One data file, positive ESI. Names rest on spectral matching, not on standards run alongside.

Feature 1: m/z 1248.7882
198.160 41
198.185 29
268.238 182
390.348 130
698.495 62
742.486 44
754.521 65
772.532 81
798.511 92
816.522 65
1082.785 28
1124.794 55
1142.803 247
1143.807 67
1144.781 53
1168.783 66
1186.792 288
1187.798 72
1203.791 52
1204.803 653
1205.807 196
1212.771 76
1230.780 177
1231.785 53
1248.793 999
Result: Unknown. Observed at 4.9 min.

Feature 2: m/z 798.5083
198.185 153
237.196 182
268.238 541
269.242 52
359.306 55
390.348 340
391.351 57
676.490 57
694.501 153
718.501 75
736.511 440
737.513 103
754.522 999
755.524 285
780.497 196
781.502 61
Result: No confident match or formula. Observed at 4.9 min.

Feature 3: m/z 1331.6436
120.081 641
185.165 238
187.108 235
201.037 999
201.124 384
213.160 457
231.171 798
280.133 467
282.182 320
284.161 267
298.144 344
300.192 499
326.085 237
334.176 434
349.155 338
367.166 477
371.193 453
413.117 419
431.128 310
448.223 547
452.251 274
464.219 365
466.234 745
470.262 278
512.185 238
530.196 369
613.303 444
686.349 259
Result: No confident match or formula. Observed at 5.8 min.

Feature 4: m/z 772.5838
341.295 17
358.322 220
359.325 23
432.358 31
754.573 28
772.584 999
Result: Unassigned. Observed at 6.1 min.

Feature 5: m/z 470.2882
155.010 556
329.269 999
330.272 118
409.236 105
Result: Ion formula C21H45NO8P+; adduct and structure open. Confidence 1.00. Observed at 6.8 min.
Fragment ions: m/z 155.010 C3H8O5P+; m/z 329.269 C19H37O4+; m/z 409.236 C19H38O7P+

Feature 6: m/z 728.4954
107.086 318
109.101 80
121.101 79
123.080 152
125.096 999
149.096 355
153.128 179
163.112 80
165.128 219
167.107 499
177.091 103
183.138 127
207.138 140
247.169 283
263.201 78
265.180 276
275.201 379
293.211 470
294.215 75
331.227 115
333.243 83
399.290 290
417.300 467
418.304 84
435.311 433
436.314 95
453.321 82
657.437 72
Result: Ion C39H70NO11+, likely [M+NH4]+ of C39H66O11; structure open. Confidence 0.95. Observed at 7.0 min.
Fragment ions: m/z 107.086 C8H11+; m/z 109.101 C8H13+; m/z 121.101 C9H13+; m/z 123.080 C8H11O+; m/z 125.096 C8H13O+; m/z 149.096 C10H13O+; m/z 153.128 C10H17O+; m/z 163.112 C11H15O+; m/z 165.128 C11H17O+; m/z 167.107 C10H15O2+; m/z 177.091 C11H13O2+; m/z 183.138 C11H19O2+; m/z 207.138 C13H19O2+; m/z 247.169 C16H23O2+; m/z 263.201 C17H27O2+; m/z 265.180 C16H25O3+; m/z 275.201 C18H27O2+; m/z 293.211 C18H29O3+; m/z 331.227 C21H31O3+; m/z 333.243 C21H33O3+; m/z 399.290 C26H39O3+; m/z 417.300 C26H41O4+; m/z 435.311 C26H43O5+; m/z 453.321 C26H45O6+; m/z 657.437 C39H61O8+
Candidates for C39H66O11 [M+NH4]+, with the chance of each: O-Demethylabierixin, CC(=CC(C)C(=O)O)CCC(O)CC1CC(O)C(C)C2(O1)OC(C)(C1CCC(C)(C3OC(C4OC(O)(CO)C(C)CC4C)CC3C)O1)CC2C: 16%; CC1CC(C)C(O)(CO)OC1C1CC(C)C(C2(C)CCC(C3(C)CC(C)C4(OC(CC5CCC(C)C(C(C)C(=O)O)O5)CC(O)C4C)O3)O2)O1 (in silico): 5%; none of these: 79%

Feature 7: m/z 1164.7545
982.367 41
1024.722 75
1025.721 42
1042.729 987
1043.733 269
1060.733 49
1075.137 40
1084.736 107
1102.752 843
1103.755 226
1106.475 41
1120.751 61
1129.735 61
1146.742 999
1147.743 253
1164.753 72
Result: No confident match or formula. Observed at 7.0 min.

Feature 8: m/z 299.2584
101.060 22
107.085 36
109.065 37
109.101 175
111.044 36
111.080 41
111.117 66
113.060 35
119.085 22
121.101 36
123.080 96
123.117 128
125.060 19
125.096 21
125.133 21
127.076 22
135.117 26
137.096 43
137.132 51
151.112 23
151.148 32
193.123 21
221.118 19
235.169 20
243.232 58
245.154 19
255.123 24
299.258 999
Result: Ion formula C18H35O3+; adduct and structure open. Confidence 0.98. Observed at 7.1 min.
Fragment ions: m/z 101.060 C5H9O2+; m/z 107.085 C8H11+; m/z 109.065 C7H9O+; m/z 109.101 C8H13+; m/z 111.044 C6H7O2+; m/z 111.080 C7H11O+; m/z 111.117 C8H15+; m/z 113.060 C6H9O2+; m/z 119.085 C9H11+; m/z 121.101 C9H13+; m/z 123.080 C8H11O+; m/z 123.117 C9H15+; m/z 125.060 C7H9O2+; m/z 125.096 C8H13O+; m/z 125.133 C9H17+; m/z 127.076 C7H11O2+; m/z 135.117 C10H15+; m/z 137.096 C9H13O+; m/z 137.132 C10H17+; m/z 151.112 C10H15O+; m/z 151.148 C11H19+; m/z 243.232 C15H31O2+; m/z 299.258 C18H35O3+ precursor

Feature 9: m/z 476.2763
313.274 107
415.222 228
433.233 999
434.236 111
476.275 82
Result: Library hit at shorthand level: LPE 16:0 | C21H44NO7P | [M+Na]+. Branching and the place of the chain on the backbone are not determined. Class: lysophosphatidylethanolamine. Observed at 7.2 min.
Fragment ions: m/z 313.274 C19H37O3+; m/z 415.222 C19H37NaO6P+; m/z 433.233 C19H39NaO7P+; m/z 476.275 C21H44NNaO7P+ precursor

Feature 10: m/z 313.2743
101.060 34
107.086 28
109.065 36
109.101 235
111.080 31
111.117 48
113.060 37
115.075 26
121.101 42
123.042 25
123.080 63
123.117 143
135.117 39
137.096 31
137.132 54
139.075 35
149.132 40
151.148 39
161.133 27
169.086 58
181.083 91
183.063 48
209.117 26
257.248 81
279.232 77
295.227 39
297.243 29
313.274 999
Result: Ion formula C19H37O3+; adduct and structure open. Confidence 0.92. Observed at 7.5 min.
Fragment ions: m/z 101.060 C5H9O2+; m/z 107.086 C8H11+; m/z 109.065 C7H9O+; m/z 109.101 C8H13+; m/z 111.080 C7H11O+; m/z 111.117 C8H15+; m/z 113.060 C6H9O2+; m/z 115.075 C6H11O2+; m/z 121.101 C9H13+; m/z 123.080 C8H11O+; m/z 123.117 C9H15+; m/z 135.117 C10H15+; m/z 137.096 C9H13O+; m/z 137.132 C10H17+; m/z 139.075 C8H11O2+; m/z 149.132 C11H17+; m/z 151.148 C11H19+; m/z 161.133 C12H17+; m/z 257.248 C16H33O2+; m/z 279.232 C18H31O2+; m/z 297.243 C18H33O3+; m/z 313.274 C19H37O3+ precursor

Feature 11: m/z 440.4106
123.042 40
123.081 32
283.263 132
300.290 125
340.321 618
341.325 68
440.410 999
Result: Ion C27H54NO3+, likely [M+H]+ of C27H53NO3; structure open. Class: Fatty Acyls. Confidence 0.93. Observed at 7.5 min.
Fragment ions: m/z 123.081 C8H11O+; m/z 283.263 C18H35O2+; m/z 300.290 C18H38NO2+; m/z 340.321 C21H42NO2+; m/z 440.410 C27H54NO3+ precursor
Candidates for C27H53NO3 [M+H]+, with the chance of each: CCCCCCCCCCCCCCCC(=O)OCCN1C(C)(C)CC(O)CC1(C)C (in silico): 21%; none of these: 79%

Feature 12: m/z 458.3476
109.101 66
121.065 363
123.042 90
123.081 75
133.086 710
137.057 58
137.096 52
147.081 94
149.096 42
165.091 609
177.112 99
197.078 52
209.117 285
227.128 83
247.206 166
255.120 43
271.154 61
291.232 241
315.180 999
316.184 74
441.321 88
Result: Ion C25H48NO6+, likely [M+NH4]+ of C25H44O6; structure open. Confidence 0.97. Observed at 7.8 min.
Fragment ions: m/z 109.101 C8H13+; m/z 121.065 C8H9O+; m/z 123.081 C8H11O+; m/z 137.096 C9H13O+; m/z 147.081 C10H11O+; m/z 149.096 C10H13O+; m/z 165.091 C10H13O2+; m/z 209.117 C12H17O3+; m/z 227.128 C12H19O4+; m/z 247.206 C17H27O+; m/z 271.154 C14H23O5+; m/z 315.180 C16H27O6+; m/z 441.321 C25H45O6+
Candidates for C25H44O6 [M+NH4]+, with the chance of each: CCCCCCC(C)(C)c1ccc(OCCOCCOCCOCCOCCO)cc1: 43%; CCCCCCCCCc1ccc(OCCOCCOCCOCCOCCO)cc1: 11%; CCCCCC(C)(CC)c1ccc(OCCOCCOCCOCCOCCO)cc1: 4%; CCC(C)CCC(CC)c1ccc(OCCOCCOCCOCCOCCO)cc1: 4%; none of these: 38%

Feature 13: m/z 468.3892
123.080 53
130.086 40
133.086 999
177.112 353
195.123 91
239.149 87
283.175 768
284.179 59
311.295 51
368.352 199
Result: Ion C24H54NO7+, likely [M+NH4]+ of C24H50O7; structure open. Class: Organooxygen compounds. Confidence 0.94. Observed at 7.8 min.
Fragment ions: m/z 123.080 C8H11O+; m/z 195.123 C8H19O5+; m/z 239.149 C10H23O6+; m/z 283.175 C12H27O7+; m/z 368.352 C23H46NO2+
Candidates for C24H50O7 [M+NH4]+, with the chance of each: Hexaethylene glycol monododecyl ether, CCCCCCCCCCCCOCCOCCOCCOCCOCCOCCO: 30%; CCCCCCCCCCC(C)OCCOCCOCCOCCOCCOCCO (in silico): 7%; CC(C)CC(C)CC(CC(C)C)OCCOCCOCCOCCOCCOCCO: 7%; none of these: 56%

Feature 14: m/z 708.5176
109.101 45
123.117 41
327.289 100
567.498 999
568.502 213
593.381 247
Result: Ion formula C37H75NO9P+; adduct and structure open. Class: Glycerophospholipids. Confidence 0.99. Observed at 7.9 min.
Fragment ions: m/z 109.101 C8H13+; m/z 123.117 C9H15+; m/z 327.289 C20H39O3+; m/z 567.498 C35H67O5+; m/z 593.381 C30H58O9P+

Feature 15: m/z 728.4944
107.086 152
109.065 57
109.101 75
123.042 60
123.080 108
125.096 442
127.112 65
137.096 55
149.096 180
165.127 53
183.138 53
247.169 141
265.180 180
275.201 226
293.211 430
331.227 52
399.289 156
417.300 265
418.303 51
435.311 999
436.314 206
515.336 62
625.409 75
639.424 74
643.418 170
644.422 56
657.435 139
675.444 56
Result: Ion C39H70NO11+, likely [M+NH4]+ of C39H66O11; structure open. Confidence 0.98. Observed at 8.0 min.
Fragment ions: m/z 107.086 C8H11+; m/z 109.065 C7H9O+; m/z 109.101 C8H13+; m/z 123.080 C8H11O+; m/z 125.096 C8H13O+; m/z 127.112 C8H15O+; m/z 137.096 C9H13O+; m/z 149.096 C10H13O+; m/z 165.127 C11H17O+; m/z 183.138 C11H19O2+; m/z 247.169 C16H23O2+; m/z 265.180 C16H25O3+; m/z 275.201 C18H27O2+; m/z 293.211 C18H29O3+; m/z 331.227 C21H31O3+; m/z 399.289 C26H39O3+; m/z 417.300 C26H41O4+; m/z 435.311 C26H43O5+; m/z 625.409 C38H57O7+; m/z 639.424 C39H59O7+; m/z 657.435 C39H61O8+
Candidates for C39H66O11 [M+NH4]+, with the chance of each: O-Demethylabierixin, CC(=CC(C)C(=O)O)CCC(O)CC1CC(O)C(C)C2(O1)OC(C)(C1CCC(C)(C3OC(C4OC(O)(CO)C(C)CC4C)CC3C)O1)CC2C: 16%; CC1CC(C)C(O)(CO)OC1C1CC(C)C(C2(C)CCC(C3(C)CC(C)C4(OC(CC5CCC(C)C(C(C)C(=O)O)O5)CC(O)C4C)O3)O2)O1 (in silico): 5%; none of these: 79%

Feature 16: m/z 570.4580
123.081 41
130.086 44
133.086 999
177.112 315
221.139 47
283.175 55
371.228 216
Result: Ion C29H64NO9+, likely [M+NH4]+ of C29H60O9; structure open. Confidence 0.92. Observed at 8.0 min.
Fragment ions: m/z 123.081 C8H11O+; m/z 133.086 C6H13O3+; m/z 177.112 C8H17O4+; m/z 221.139 C10H21O5+; m/z 283.175 C12H27O7+; m/z 371.228 C16H35O9+
Candidates for C29H60O9 [M+NH4]+, with the chance of each: CCCCCCCCCCCC(C)OCCOCCOCCOCCOCCOCCOCCOCCO: 27%; CCCCCCCCCCCCCOCCOCCOCCOCCOCCOCCOCCOCCO: 18%; none of these: 55%

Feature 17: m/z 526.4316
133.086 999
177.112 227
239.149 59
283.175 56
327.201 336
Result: Ion C27H60NO8+, likely [M+NH4]+ of C27H56O8; structure open. Class: Organooxygen compounds. Confidence 0.98. Observed at 8.0 min.
Fragment ions: m/z 239.149 C10H23O6+; m/z 283.175 C12H27O7+; m/z 327.201 C14H31O8+
Candidates for C27H56O8 [M+NH4]+, with the chance of each: CCCCCCCCCCCCCOCCOCCOCCOCCOCCOCCOCCO: 17%; CCCCCCCCCCCC(C)OCCOCCOCCOCCOCCOCCOCCO (in silico): 9%; none of these: 74%

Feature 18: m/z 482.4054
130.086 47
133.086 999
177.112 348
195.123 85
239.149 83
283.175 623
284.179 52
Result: Ion C25H56NO7+, likely [M+NH4]+ of C25H52O7; structure open. Class: Organooxygen compounds. Confidence 0.90. Observed at 8.0 min.
Fragment ions: m/z 195.123 C8H19O5+; m/z 239.149 C10H23O6+; m/z 283.175 C12H27O7+
Candidates for C25H52O7 [M+NH4]+, with the chance of each: CCCCCCCCCCCCCOCCOCCOCCOCCOCCOCCO: 24%; CCCCCCCCCCCC(C)OCCOCCOCCOCCOCCOCCO (in silico): 8%; none of these: 68%

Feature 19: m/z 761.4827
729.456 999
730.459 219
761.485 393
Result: Ion C41H70NaO11+, likely [M+Na]+ of C41H70O11; structure open. Confidence 0.99. Observed at 8.4 min.
Fragment ions: m/z 729.456 C40H66NaO10+; m/z 761.485 C41H70NaO11+ precursor
Candidates for C41H70O11 [M+Na]+, with the chance of each: COC1CC(CC2CCC(C)C(C(C)C(=O)O)O2)OC2(OC(C)(C3CCC(C)(C4OC(C5OC(CO)(OC)C(C)CC5C)CC4C)O3)CC2C)C1C: 6%; COC1CC(CC(O)CCC(C)C=C(C)C(=O)O)OC2(OC(C)(C3CCC(C)(C4OC(C5OC(OC)(OC)C(C)CC5C)CC4C)O3)CC2C)C1C: 4%; COC(=O)C(C)C1OC(CC2CC(OC)C(C)C3(O2)OC(C)(C2CCC(C)(C4OC(C5OC(O)(CO)C(C)CC5C)CC4C)O2)CC3C)CCC1C (in silico): 3%; none of these: 87%

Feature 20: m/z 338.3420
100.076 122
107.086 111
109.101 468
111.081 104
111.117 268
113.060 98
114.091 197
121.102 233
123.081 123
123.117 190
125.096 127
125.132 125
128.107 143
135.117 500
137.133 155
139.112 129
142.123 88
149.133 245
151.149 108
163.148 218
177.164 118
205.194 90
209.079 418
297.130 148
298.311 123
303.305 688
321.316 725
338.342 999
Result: C22H43NO, [M+H]+: FA 22:1 amide or an isomer (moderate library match). The chain is known only by its carbons and double bonds. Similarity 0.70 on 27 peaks. Observed at 8.4 min.
Fragment ions: m/z 109.101 C8H13+; m/z 111.117 C8H15+; m/z 114.091 C6H12NO+; m/z 121.102 C9H13+; m/z 123.117 C9H15+; m/z 125.132 C9H17+; m/z 128.107 C7H14NO+; m/z 135.117 C10H15+; m/z 137.133 C10H17+; m/z 139.112 C9H15O+; m/z 142.123 C8H16NO+; m/z 149.133 C11H17+; m/z 151.149 C11H19+; m/z 163.148 C12H19+; m/z 177.164 C13H21+; m/z 303.305 C22H39+; m/z 321.316 C22H41O+; m/z 338.342 C22H44NO+ precursor

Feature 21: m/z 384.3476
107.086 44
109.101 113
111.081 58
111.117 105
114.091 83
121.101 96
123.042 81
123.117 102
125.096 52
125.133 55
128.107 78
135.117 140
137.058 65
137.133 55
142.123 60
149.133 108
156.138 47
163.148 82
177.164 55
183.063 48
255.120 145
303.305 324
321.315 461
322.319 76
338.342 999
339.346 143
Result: Ion C23H46NO3+, likely [M+H]+ of C23H45NO3; structure open. Confidence 0.98. Observed at 8.5 min.
Fragment ions: m/z 107.086 C8H11+; m/z 109.101 C8H13+; m/z 111.081 C7H11O+; m/z 111.117 C8H15+; m/z 114.091 C6H12NO+; m/z 121.101 C9H13+; m/z 123.117 C9H15+; m/z 125.096 C8H13O+; m/z 125.133 C9H17+; m/z 128.107 C7H14NO+; m/z 135.117 C10H15+; m/z 137.133 C10H17+; m/z 142.123 C8H16NO+; m/z 149.133 C11H17+; m/z 156.138 C9H18NO+; m/z 163.148 C12H19+; m/z 177.164 C13H21+; m/z 303.305 C22H39+; m/z 321.315 C22H41O+; m/z 338.342 C22H44NO+

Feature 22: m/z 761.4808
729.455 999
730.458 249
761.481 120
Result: Ion C41H70NaO11+, likely [M+Na]+ of C41H70O11; structure open. Confidence 0.99. Observed at 8.8 min.
Fragment ions: m/z 729.455 C40H66NaO10+; m/z 761.481 C41H70NaO11+ precursor
Candidates for C41H70O11 [M+Na]+, with the chance of each: COC1CC(CC2CCC(C)C(C(C)C(=O)O)O2)OC2(OC(C)(C3CCC(C)(C4OC(C5OC(CO)(OC)C(C)CC5C)CC4C)O3)CC2C)C1C: 6%; COC1CC(CC(O)CCC(C)C=C(C)C(=O)O)OC2(OC(C)(C3CCC(C)(C4OC(C5OC(OC)(OC)C(C)CC5C)CC4C)O3)CC2C)C1C: 4%; COC(=O)C(C)C1OC(CC2CC(OC)C(C)C3(O2)OC(C)(C2CCC(C)(C4OC(C5OC(O)(CO)C(C)CC5C)CC4C)O2)CC3C)CCC1C (in silico): 3%; none of these: 87%

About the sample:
Organism or sample type: Streptomyces sp.
MS platform: Q Exactive
Preparation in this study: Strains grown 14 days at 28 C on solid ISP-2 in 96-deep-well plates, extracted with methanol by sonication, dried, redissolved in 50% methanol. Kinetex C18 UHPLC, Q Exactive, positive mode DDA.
Medium: ISP-2 agar
Method: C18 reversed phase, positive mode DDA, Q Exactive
Extract: methanol
Time: 14 days
Material: culture extract
Study: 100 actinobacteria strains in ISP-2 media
